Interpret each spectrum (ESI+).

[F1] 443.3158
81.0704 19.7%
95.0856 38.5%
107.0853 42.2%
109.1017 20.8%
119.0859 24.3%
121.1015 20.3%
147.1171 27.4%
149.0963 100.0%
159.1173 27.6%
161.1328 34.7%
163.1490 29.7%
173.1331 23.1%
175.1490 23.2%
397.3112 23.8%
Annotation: Ion C28H43O4+, likely [M+H]+ of C28H42O4; structure open. (p = 0.88). RT = 5.7 min.
Annotated peaks: 81.0704 C6H9+; 95.0856 C7H11+; 107.0853 C8H11+; 109.1017 C8H13+; 119.0859 C9H11+; 121.1015 C9H13+; 147.1171 C11H15+; 149.0963 C10H13O+; 159.1173 C12H15+; 161.1328 C12H17+; 163.1490 C12H19+; 173.1331 C13H17+; 175.1490 C13H19+; 397.3112 C27H41O2+ loss of CH2O2

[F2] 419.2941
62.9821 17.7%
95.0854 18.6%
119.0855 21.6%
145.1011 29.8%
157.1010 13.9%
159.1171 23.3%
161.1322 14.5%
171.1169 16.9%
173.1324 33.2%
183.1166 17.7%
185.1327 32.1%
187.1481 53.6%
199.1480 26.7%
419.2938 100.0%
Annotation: The ion is C29H39O2+. (p = 0.91). RT = 5.4 min.
Annotated peaks: 95.0854 C7H11+; 119.0855 C9H11+; 145.1011 C11H13+; 157.1010 C12H13+; 159.1171 C12H15+; 161.1322 C12H17+; 171.1169 C13H15+; 173.1324 C13H17+; 183.1166 C14H15+; 185.1327 C14H17+; 187.1481 C14H19+; 199.1480 C15H19+; 419.2938 C29H39O2+ precursor

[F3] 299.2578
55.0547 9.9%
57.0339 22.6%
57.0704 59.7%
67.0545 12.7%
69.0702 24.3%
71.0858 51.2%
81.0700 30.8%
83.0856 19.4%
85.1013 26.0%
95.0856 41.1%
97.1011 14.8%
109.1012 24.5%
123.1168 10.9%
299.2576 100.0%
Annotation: The ion is C18H35O3+. Likely class: Glycerolipids. (p = 1.00). RT = 5.7 min.
Annotated peaks: 55.0547 C4H7+; 57.0339 C3H5O+; 57.0704 C4H9+; 67.0545 C5H7+; 69.0702 C5H9+; 71.0858 C5H11+; 81.0700 C6H9+; 83.0856 C6H11+; 85.1013 C6H13+; 95.0856 C7H11+; 97.1011 C7H13+; 109.1012 C8H13+; 123.1168 C9H15+; 299.2576 C18H35O3+ precursor

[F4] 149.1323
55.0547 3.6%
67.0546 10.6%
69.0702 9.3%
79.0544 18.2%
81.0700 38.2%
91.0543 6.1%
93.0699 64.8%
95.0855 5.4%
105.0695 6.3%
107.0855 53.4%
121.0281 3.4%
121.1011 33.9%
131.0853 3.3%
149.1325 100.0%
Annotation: The ion is C11H17+. (p = 1.00). RT = 5.4 min.
Annotated peaks: 55.0547 C4H7+ loss of C7H10; 67.0546 C5H7+ loss of C6H10; 69.0702 C5H9+ loss of C6H8; 79.0544 C6H7+ loss of C5H10; 81.0700 C6H9+ loss of C5H8; 91.0543 C7H7+ loss of C4H10; 93.0699 C7H9+ loss of C4H8; 95.0855 C7H11+ loss of C4H6; 105.0695 C8H9+ loss of C3H8; 107.0855 C8H11+ loss of C3H6; 121.1011 C9H13+ loss of C2H4; 149.1325 C11H17+ precursor

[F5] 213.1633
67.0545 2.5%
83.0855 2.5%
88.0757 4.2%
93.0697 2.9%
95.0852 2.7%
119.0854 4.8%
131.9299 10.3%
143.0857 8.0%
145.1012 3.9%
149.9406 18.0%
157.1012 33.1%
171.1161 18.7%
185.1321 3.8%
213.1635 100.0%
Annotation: The ion is C16H21+. (p = 0.99). RT = 5.8 min.
Candidates for C16H22O [M+H-H2O]+, with the chance of each: 1,1,4a-trimethyl-3,4,9,9a-tetrahydro-2H-fluoren-9-ol, CC1(C)CCCC2(C)c3ccccc3C(O)C12 (0.06); 1,4a-dimethyl-2,3,4,9,10,10a-hexahydrophenanthren-1-ol, CC1(O)CCCC2(C)c3ccccc3CCC12 (0.06); 2,4a-dimethyl-1,3,4,9,10,10a-hexahydrophenanthren-2-ol, CC1(O)CCC2(C)c3ccccc3CCC2C1 (0.05); other (0.83)
Annotated peaks: 67.0545 C5H7+; 83.0855 C6H11+; 93.0697 C7H9+; 95.0852 C7H11+; 119.0854 C9H11+ loss of C7H10; 143.0857 C11H11+ loss of C5H10; 145.1012 C11H13+ loss of C5H8; 157.1012 C12H13+ loss of C4H8; 171.1161 C13H15+ loss of C3H6; 185.1321 C14H17+ loss of C2H4; 213.1635 C16H21+ precursor

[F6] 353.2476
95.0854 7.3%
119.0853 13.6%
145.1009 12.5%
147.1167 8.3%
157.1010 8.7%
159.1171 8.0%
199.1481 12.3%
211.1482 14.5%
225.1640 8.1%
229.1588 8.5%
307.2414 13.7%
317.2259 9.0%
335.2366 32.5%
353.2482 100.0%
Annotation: The ion is C24H33O2+. Likely class: Steroids and steroid derivatives. May be an in-source fragment. (p = 1.00). RT = 5.5 min.
Annotated peaks: 95.0854 C7H11+; 119.0853 C9H11+; 145.1009 C11H13+; 147.1167 C11H15+; 157.1010 C12H13+; 159.1171 C12H15+; 199.1481 C15H19+; 211.1482 C16H19+; 225.1640 C17H21+; 229.1588 C16H21O+; 307.2414 C23H31+ loss of CH2O2; 317.2259 C24H29+ loss of 2 H2O; 335.2366 C24H31O+ loss of H2O; 353.2482 C24H33O2+ precursor

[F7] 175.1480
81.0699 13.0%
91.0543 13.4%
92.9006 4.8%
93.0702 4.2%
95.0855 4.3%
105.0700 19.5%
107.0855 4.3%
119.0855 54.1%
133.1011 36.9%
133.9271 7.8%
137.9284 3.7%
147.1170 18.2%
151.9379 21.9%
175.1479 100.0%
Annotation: The ion is C13H19+. (p = 1.00). RT = 5.7 min.
Annotated peaks: 81.0699 C6H9+ loss of C7H10; 91.0543 C7H7+ loss of C6H12; 93.0702 C7H9+ loss of C6H10; 95.0855 C7H11+ loss of C6H8; 105.0700 C8H9+ loss of C5H10; 107.0855 C8H11+ loss of C5H8; 119.0855 C9H11+ loss of C4H8; 133.1011 C10H13+ loss of C3H6; 147.1170 C11H15+ loss of C2H4; 175.1479 C13H19+ precursor

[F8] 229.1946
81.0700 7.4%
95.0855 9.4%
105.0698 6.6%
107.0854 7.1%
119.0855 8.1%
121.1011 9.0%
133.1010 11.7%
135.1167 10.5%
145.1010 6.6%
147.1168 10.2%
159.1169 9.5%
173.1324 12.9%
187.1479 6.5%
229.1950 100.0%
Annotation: The ion is C17H25+. (p = 0.99). RT = 5.7 min.
Annotated peaks: 81.0700 C6H9+; 95.0855 C7H11+; 105.0698 C8H9+; 107.0854 C8H11+; 119.0855 C9H11+; 121.1011 C9H13+; 133.1010 C10H13+ loss of C7H12; 135.1167 C10H15+ loss of C7H10; 145.1010 C11H13+ loss of C6H12; 147.1168 C11H15+ loss of C6H10; 159.1169 C12H15+ loss of C5H10; 173.1324 C13H17+ loss of C4H8; 187.1479 C14H19+ loss of C3H6; 229.1950 C17H25+ precursor

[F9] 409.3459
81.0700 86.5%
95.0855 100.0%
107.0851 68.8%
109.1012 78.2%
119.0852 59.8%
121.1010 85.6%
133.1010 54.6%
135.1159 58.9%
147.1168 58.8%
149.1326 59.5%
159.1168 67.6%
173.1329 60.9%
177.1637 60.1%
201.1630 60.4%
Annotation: The ion is C29H45O+. (p = 1.00). RT = 5.9 min.
Annotated peaks: 81.0700 C6H9+; 95.0855 C7H11+; 107.0851 C8H11+; 109.1012 C8H13+; 119.0852 C9H11+; 121.1010 C9H13+; 133.1010 C10H13+; 135.1159 C10H15+; 147.1168 C11H15+; 149.1326 C11H17+; 159.1168 C12H15+; 173.1329 C13H17+; 177.1637 C13H21+; 201.1630 C15H21+

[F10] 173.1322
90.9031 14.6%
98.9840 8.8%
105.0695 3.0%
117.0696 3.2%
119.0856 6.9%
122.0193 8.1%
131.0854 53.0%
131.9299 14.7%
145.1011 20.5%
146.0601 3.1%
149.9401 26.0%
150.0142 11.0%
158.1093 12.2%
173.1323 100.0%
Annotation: The ion is C13H17+. (p = 0.99). RT = 5.8 min.
Candidates for C13H18O [M+H-H2O]+, with the chance of each: 4,6,7-trimethyl-1,2,3,4-tetrahydronaphthalen-1-ol, Cc1cc2c(cc1C)C(O)CCC2C (0.10); 2,2,4,7-tetramethyl-1,3-dihydroinden-1-ol, Cc1ccc(C)c2c1CC(C)(C)C2O (0.04); other (0.86)
Annotated peaks: 105.0695 C8H9+ loss of C5H8; 117.0696 C9H9+ loss of C4H8; 119.0856 C9H11+ loss of C4H6; 131.0854 C10H11+ loss of C3H6; 145.1011 C11H13+ loss of C2H4; 158.1093 C12H14+•; 173.1323 C13H17+ precursor

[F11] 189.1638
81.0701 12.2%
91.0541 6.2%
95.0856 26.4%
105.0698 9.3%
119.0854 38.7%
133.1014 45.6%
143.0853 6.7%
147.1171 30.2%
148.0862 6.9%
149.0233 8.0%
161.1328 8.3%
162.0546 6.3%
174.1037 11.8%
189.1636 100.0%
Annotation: The ion is C14H21+. (p = 1.00). RT = 5.7 min.
Annotated peaks: 81.0701 C6H9+; 91.0541 C7H7+ loss of C7H14; 95.0856 C7H11+ loss of C7H10; 105.0698 C8H9+ loss of C6H12; 119.0854 C9H11+ loss of C5H10; 133.1014 C10H13+ loss of C4H8; 147.1171 C11H15+ loss of C3H6; 161.1328 C12H17+ loss of C2H4; 189.1636 C14H21+ precursor

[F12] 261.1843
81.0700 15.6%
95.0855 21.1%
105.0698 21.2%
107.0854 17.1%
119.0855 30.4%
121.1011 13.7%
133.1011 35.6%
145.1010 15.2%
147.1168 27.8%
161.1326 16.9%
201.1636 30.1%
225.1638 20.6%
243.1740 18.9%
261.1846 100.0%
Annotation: The ion is C17H25O2+. (p = 1.00). RT = 5.8 min.
Annotated peaks: 81.0700 C6H9+; 95.0855 C7H11+; 105.0698 C8H9+; 107.0854 C8H11+; 119.0855 C9H11+; 121.1011 C9H13+; 133.1011 C10H13+; 145.1010 C11H13+; 147.1168 C11H15+; 161.1326 C12H17+; 201.1636 C15H21+ loss of C2H4O2; 225.1638 C17H21+ loss of 2 H2O; 243.1740 C17H23O+ loss of H2O; 261.1846 C17H25O2+ precursor

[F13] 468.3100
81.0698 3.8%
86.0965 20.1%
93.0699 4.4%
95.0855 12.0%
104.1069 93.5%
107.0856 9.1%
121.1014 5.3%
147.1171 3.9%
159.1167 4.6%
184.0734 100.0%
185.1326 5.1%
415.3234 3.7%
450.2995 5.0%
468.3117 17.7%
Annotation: Fragments are those of a lysophosphatidylcholine. Mass fits LPC 14:0, C22H46NO7P, as [M+H]+. The spectrum gives chain length, not branching or attachment site. RT = 5.7 min.
Annotated peaks: 86.0965 C5H12N+; 93.0699 C7H9+; 95.0855 C7H11+; 104.1069 C5H14NO+; 107.0856 C8H11+; 121.1014 C9H13+; 159.1167 C12H15+; 184.0734 C5H15NO4P+; 185.1326 C14H17+; 450.2995 C22H45NO6P+ loss of H2O; 468.3117 C22H47NO7P+ precursor

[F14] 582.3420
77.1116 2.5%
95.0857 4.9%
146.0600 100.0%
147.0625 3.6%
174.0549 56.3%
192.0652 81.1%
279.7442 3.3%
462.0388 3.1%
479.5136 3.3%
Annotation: Ion C34H48NO7+, likely [M+H]+ of C34H47NO7; structure open. Likely class: Steroids and steroid derivatives. (p = 0.95). RT = 5.5 min.
Candidates for C34H47NO7 [M+H]+, with the chance of each: CC(CCC(=O)O)C1CCC2C3C(O)CC4CC(OC(=O)CC5C(=O)Nc6ccccc65)CCC4(C)C3CC(O)C12C (in silico) (0.17); other (0.83)
Annotated peaks: 95.0857 C7H11+; 146.0600 C9H8NO+; 174.0549 C10H8NO2+; 192.0652 C10H10NO3+

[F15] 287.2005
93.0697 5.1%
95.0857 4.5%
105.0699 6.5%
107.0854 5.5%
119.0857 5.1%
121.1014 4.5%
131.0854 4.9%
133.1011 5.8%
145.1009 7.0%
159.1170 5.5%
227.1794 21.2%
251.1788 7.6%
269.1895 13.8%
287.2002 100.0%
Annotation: The ion is C19H27O2+. (p = 1.00). RT = 5.8 min.
Annotated peaks: 93.0697 C7H9+; 95.0857 C7H11+; 105.0699 C8H9+; 107.0854 C8H11+; 119.0857 C9H11+; 121.1014 C9H13+; 131.0854 C10H11+; 133.1011 C10H13+; 145.1009 C11H13+; 159.1170 C12H15+; 227.1794 C17H23+ loss of C2H4O2; 251.1788 C19H23+ loss of 2 H2O; 269.1895 C19H25O+ loss of H2O; 287.2002 C19H27O2+ precursor

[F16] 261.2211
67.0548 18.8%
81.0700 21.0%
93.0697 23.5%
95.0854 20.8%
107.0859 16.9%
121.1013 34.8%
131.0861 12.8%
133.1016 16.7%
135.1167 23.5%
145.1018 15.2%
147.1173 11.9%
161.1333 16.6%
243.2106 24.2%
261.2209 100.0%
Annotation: The ion is C18H29O+. (p = 1.00). RT = 5.6 min.
Annotated peaks: 67.0548 C5H7+; 81.0700 C6H9+; 93.0697 C7H9+; 95.0854 C7H11+; 107.0859 C8H11+; 121.1013 C9H13+; 131.0861 C10H11+; 133.1016 C10H13+; 135.1167 C10H15+; 145.1018 C11H13+; 147.1173 C11H15+; 161.1333 C12H17+; 243.2106 C18H27+ loss of H2O; 261.2209 C18H29O+ precursor

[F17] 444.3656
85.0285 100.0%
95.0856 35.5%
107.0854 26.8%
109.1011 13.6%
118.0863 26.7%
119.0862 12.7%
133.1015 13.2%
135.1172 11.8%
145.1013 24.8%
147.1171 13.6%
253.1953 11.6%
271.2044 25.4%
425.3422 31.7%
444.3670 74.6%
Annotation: Lipid: CAR 18:0;O (C25H49NO5, [M+H]+). RT = 5.7 min.
Annotated peaks: 85.0285 C4H5O2+; 95.0856 C7H11+; 107.0854 C8H11+; 109.1011 C8H13+; 118.0863 C5H12NO2+; 119.0862 C9H11+; 133.1015 C10H13+; 135.1172 C10H15+; 145.1013 C11H13+; 147.1171 C11H15+; 444.3670 C25H50NO5+ precursor

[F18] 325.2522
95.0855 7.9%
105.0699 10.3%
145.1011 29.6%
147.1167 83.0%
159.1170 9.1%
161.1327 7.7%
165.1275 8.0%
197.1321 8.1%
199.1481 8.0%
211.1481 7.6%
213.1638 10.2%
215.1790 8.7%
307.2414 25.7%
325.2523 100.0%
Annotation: The ion is C23H33O+. (p = 0.99). RT = 5.5 min.
Annotated peaks: 95.0855 C7H11+; 105.0699 C8H9+; 145.1011 C11H13+; 147.1167 C11H15+; 159.1170 C12H15+; 161.1327 C12H17+; 165.1275 C11H17O+; 197.1321 C15H17+; 199.1481 C15H19+; 211.1481 C16H19+; 213.1638 C16H21+; 215.1790 C16H23+; 307.2414 C23H31+ loss of H2O; 325.2523 C23H33O+ precursor

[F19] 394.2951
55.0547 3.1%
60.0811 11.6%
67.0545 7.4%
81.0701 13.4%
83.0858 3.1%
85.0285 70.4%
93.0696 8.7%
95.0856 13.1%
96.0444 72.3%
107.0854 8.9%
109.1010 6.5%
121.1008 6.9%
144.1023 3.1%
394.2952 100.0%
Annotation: Best ion formula, uncertain: C23H40NO4+. (p = 0.79). RT = 5.7 min.
Annotated peaks: 55.0547 C4H7+; 60.0811 C3H10N+; 67.0545 C5H7+; 81.0701 C6H9+; 83.0858 C6H11+; 85.0285 C4H5O2+; 93.0696 C7H9+; 95.0856 C7H11+; 96.0444 C5H6NO+; 107.0854 C8H11+; 109.1010 C8H13+; 121.1008 C9H13+; 144.1023 C7H14NO2+; 394.2952 C23H40NO4+ precursor

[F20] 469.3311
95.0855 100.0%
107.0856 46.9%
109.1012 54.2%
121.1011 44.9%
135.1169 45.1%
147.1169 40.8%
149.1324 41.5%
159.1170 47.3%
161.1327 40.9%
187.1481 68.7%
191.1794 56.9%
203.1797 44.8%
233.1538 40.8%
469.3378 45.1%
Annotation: The ion is C30H45O4+. Likely class: Prenol lipids. (p = 1.00). RT = 5.4 min.
Annotated peaks: 95.0855 C7H11+; 107.0856 C8H11+; 109.1012 C8H13+; 121.1011 C9H13+; 135.1169 C10H15+; 147.1169 C11H15+; 149.1324 C11H17+; 159.1170 C12H15+; 161.1327 C12H17+; 187.1481 C14H19+; 191.1794 C14H23+; 203.1797 C15H23+; 233.1538 C15H21O2+

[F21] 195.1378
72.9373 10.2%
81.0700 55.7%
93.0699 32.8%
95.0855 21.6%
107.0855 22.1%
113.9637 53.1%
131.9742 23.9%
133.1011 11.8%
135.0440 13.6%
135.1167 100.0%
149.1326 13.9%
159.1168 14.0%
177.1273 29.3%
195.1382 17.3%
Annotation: Ion C12H19O2+, likely [M+H]+ of C12H18O2; structure open. Likely class: Lactones. (p = 0.96). RT = 5.7 min.
Annotated peaks: 81.0700 C6H9+; 93.0699 C7H9+; 95.0855 C7H11+; 107.0855 C8H11+ loss of C4H8O2; 133.1011 C10H13+ loss of C2H6O2; 135.1167 C10H15+ loss of C2H4O2; 149.1326 C11H17+ loss of CH2O2; 159.1168 C12H15+ loss of 2 H2O; 177.1273 C12H17O+ loss of H2O; 195.1382 C12H19O2+ precursor

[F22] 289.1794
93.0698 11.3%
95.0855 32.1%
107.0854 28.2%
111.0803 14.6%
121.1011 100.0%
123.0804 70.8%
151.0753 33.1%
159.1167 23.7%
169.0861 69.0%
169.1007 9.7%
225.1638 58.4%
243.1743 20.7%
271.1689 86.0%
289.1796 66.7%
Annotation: The ion is C18H25O3+. (p = 0.99). RT = 5.4 min.
Annotated peaks: 93.0698 C7H9+; 95.0855 C7H11+; 107.0854 C8H11+; 111.0803 C7H11O+; 121.1011 C9H13+; 123.0804 C8H11O+; 151.0753 C9H11O2+; 159.1167 C12H15+; 169.0861 C9H13O3+; 169.1007 C13H13+; 225.1638 C17H21+ loss of CH2O2 + H2O; 243.1743 C17H23O+ loss of CH2O2; 271.1689 C18H23O2+ loss of H2O; 289.1796 C18H25O3+ precursor

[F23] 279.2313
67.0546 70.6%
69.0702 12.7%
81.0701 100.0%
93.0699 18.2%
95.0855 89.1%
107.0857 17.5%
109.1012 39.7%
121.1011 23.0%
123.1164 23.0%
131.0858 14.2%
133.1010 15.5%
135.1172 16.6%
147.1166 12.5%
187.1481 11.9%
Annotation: The ion is C18H31O2+. Likely class: Fatty Acyls. (p = 1.00). RT = 5.4 min.
Annotated peaks: 67.0546 C5H7+; 69.0702 C5H9+; 81.0701 C6H9+; 93.0699 C7H9+; 95.0855 C7H11+; 107.0857 C8H11+; 109.1012 C8H13+; 121.1011 C9H13+; 123.1164 C9H15+; 131.0858 C10H11+; 133.1010 C10H13+; 135.1172 C10H15+; 147.1166 C11H15+

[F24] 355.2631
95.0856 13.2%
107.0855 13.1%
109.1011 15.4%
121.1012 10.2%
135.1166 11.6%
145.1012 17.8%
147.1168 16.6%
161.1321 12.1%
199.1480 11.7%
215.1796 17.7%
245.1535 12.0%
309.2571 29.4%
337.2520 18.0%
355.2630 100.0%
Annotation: Neutral formula C24H38O4 ([M+H-2H2O]+); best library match 12-Ketolithocholic acid, SMILES CC(CCC(=O)O)C1CCC2C3CCC4CC(O)CCC4(C)C3CC(=O)C12C. Compound class: Steroids and steroid derivatives. RT = 5.5 min.
Annotated peaks: 95.0856 C7H11+; 107.0855 C8H11+; 109.1011 C8H13+; 121.1012 C9H13+; 135.1166 C10H15+; 145.1012 C11H13+; 147.1168 C11H15+; 161.1321 C12H17+; 199.1480 C15H19+; 215.1796 C16H23+; 245.1535 C16H21O2+; 309.2571 C23H33+ loss of CH2O2; 337.2520 C24H33O+ loss of H2O; 355.2630 C24H35O2+ precursor

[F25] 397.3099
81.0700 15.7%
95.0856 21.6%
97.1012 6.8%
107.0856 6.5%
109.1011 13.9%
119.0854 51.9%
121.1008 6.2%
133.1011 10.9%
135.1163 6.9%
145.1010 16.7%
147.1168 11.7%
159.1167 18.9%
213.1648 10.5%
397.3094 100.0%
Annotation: The ion is C27H41O2+. Likely class: Steroids and steroid derivatives. (p = 1.00). RT = 5.9 min.
Annotated peaks: 81.0700 C6H9+; 95.0856 C7H11+; 97.1012 C7H13+; 107.0856 C8H11+; 109.1011 C8H13+; 119.0854 C9H11+; 121.1008 C9H13+; 133.1011 C10H13+; 135.1163 C10H15+; 145.1010 C11H13+; 147.1168 C11H15+; 159.1167 C12H15+; 397.3094 C27H41O2+ precursor

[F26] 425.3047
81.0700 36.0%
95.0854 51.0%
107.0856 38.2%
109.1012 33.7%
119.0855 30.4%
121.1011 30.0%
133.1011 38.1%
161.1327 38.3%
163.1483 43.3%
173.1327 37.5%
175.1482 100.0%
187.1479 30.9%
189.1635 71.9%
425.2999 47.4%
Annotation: The ion is C28H41O3+. (p = 1.00). RT = 5.4 min.
Annotated peaks: 81.0700 C6H9+; 95.0854 C7H11+; 107.0856 C8H11+; 109.1012 C8H13+; 119.0855 C9H11+; 121.1011 C9H13+; 133.1011 C10H13+; 161.1327 C12H17+; 163.1483 C12H19+; 173.1327 C13H17+; 175.1482 C13H19+; 187.1479 C14H19+; 189.1635 C14H21+; 425.2999 C28H41O3+ precursor

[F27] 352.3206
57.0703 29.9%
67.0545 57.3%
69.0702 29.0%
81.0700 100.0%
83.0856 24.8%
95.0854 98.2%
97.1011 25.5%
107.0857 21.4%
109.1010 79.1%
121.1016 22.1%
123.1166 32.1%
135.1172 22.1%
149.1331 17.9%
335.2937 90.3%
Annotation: Ion C22H42NO2+, likely [M+NH4]+ of C22H38O2; structure open. Likely class: Fatty Acyls. (p = 0.92). RT = 5.8 min.
Annotated peaks: 57.0703 C4H9+; 67.0545 C5H7+; 69.0702 C5H9+; 81.0700 C6H9+; 83.0856 C6H11+; 95.0854 C7H11+; 97.1011 C7H13+; 107.0857 C8H11+; 109.1010 C8H13+; 121.1016 C9H13+; 123.1166 C9H15+; 135.1172 C10H15+; 149.1331 C11H17+; 335.2937 C22H39O2+ loss of NH3

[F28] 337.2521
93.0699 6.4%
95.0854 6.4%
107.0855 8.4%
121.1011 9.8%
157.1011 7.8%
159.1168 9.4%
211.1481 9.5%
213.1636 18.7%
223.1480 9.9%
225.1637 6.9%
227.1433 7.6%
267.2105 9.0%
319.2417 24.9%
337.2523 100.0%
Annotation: The ion is C24H33O+. (p = 0.99). RT = 5.8 min.
Annotated peaks: 93.0699 C7H9+; 95.0854 C7H11+; 107.0855 C8H11+; 121.1011 C9H13+; 157.1011 C12H13+; 159.1168 C12H15+; 211.1481 C16H19+; 213.1636 C16H21+; 223.1480 C17H19+; 225.1637 C17H21+; 227.1433 C16H19O+; 267.2105 C20H27+ loss of C4H6O; 319.2417 C24H31+ loss of H2O; 337.2523 C24H33O+ precursor

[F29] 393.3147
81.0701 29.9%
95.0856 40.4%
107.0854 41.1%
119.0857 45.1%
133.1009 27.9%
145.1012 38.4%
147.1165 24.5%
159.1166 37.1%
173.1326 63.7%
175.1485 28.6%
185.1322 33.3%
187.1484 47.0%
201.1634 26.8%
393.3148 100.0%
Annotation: The ion is C28H41O+. (p = 0.99). RT = 5.4 min.
Annotated peaks: 81.0701 C6H9+; 95.0856 C7H11+; 107.0854 C8H11+; 119.0857 C9H11+; 133.1009 C10H13+; 145.1012 C11H13+; 147.1165 C11H15+; 159.1166 C12H15+; 173.1326 C13H17+; 175.1485 C13H19+; 185.1322 C14H17+; 187.1484 C14H19+; 201.1634 C15H21+; 393.3148 C28H41O+ precursor

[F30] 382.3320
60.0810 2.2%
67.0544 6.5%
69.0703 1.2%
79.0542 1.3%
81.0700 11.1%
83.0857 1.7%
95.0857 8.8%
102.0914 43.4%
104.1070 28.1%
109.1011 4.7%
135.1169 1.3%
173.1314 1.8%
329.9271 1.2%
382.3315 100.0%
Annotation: The ion is C23H44NO3+. Likely class: Fatty Acyls. (p = 1.00). RT = 5.5 min.
Annotated peaks: 60.0810 C3H10N+; 67.0544 C5H7+; 81.0700 C6H9+; 95.0857 C7H11+; 102.0914 C5H12NO+; 104.1070 C5H14NO+; 109.1011 C8H13+; 173.1314 C13H17+; 382.3315 C23H44NO3+ precursor

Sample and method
Species: Mus musculus
MS platform: Q Exactive
Study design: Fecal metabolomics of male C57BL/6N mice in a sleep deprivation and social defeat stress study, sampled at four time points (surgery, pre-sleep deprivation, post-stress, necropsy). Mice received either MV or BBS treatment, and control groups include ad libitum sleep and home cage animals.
Sleep: sleep deprivation
Strain: C57BL/6N
Extract: methanol-water (1:1)
Material: stool
Treatment: BBS (control)
Method: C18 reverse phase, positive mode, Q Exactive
Latitude and longitude as deposited: 42.06 N, 87.67 W
Time: pre sleep deprivation
Dataset: ONR Primary - Stool
Tags: sleep, GNPS, ONR, Stool, Metabolomics
